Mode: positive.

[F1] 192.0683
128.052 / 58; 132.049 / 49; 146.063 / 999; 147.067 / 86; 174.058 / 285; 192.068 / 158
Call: Ion C7H14NO3S+, likely [M+H]+ of C7H13NO3S; structure open. Confidence 0.81. Eluted at 2.2 min.

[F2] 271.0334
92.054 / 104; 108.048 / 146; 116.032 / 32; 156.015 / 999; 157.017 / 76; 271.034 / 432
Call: Putatively sulfamethizole (C9H10N4O2S2, [M+H]+): Cc1nnc(NS(=O)(=O)c2ccc(N)cc2)s1. Compound class: Benzene and substituted derivatives. Eluted at 2.2 min.

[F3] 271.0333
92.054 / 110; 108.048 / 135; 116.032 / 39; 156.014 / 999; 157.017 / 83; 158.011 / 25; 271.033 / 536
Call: C9H10N4O2S2, seen as [M+H]+. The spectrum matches sulfamethizole, Cc1nnc(NS(=O)(=O)c2ccc(N)cc2)s1 (MSI level 2). Class: Benzenoids > Benzene and substituted derivatives. Eluted at 2.2 min.

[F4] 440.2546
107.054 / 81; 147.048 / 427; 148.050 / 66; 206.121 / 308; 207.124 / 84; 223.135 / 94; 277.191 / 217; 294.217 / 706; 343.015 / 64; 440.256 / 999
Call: Ion C25H34N3O4+, likely [M+H]+ of C25H33N3O4; structure open. Confidence 0.94. Eluted at 2.5 min.
Candidates for C25H33N3O4 [M+H]+, with the chance of each: 0.20 O=C(C=Cc1ccc(O)cc1)NCCCCNCCCNC(=O)CCc1ccc(O)cc1 (in silico) | 0.80 none of these

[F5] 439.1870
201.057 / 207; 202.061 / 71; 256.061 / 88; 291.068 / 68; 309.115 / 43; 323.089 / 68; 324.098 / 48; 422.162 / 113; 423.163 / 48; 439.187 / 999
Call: Composition C24H27N2O6+; not identified further. Confidence 0.94. Eluted at 2.7 min.

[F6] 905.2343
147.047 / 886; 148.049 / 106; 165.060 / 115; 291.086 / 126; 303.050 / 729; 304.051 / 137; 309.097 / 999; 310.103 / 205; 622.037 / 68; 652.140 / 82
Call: Ion C41H45O23+, likely [M+H]+ of C41H44O23; structure open. Confidence 0.91. Eluted at 2.8 min.

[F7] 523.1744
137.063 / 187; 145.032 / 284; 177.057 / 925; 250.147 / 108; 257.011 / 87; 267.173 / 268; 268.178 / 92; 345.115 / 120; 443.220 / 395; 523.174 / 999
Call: Ion C24H31N2O9S+, likely [M+H]+ of C24H30N2O9S; structure open. Class: Cinnamic acids and derivatives. Confidence 0.92. Eluted at 2.9 min.
Candidates for C24H30N2O9S [M+H]+, with the chance of each: 0.18 COc1cc(CCC(=O)NCCCCNC(=O)C=Cc2ccc(OS(=O)(=O)O)c(OC)c2)ccc1O (in silico) | 0.82 none of these

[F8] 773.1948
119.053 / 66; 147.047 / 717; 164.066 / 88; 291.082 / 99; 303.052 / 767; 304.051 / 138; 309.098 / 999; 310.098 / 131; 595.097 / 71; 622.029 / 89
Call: Ion C36H37O19+, likely [M+H]+ of C36H36O19; structure open. Class: Flavonoids. Confidence 0.92. Eluted at 2.9 min.

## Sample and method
Organism or sample type: Homo sapiens
Acquired on: impact
Preparation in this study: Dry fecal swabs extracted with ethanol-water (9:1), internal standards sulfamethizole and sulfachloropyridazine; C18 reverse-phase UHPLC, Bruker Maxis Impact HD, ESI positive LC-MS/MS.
Time: day 6
Method: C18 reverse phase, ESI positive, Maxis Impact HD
Material: feces
Extract: ethanol-water (9:1)
Clinical group: healthy
Project: Malawi Legume Study
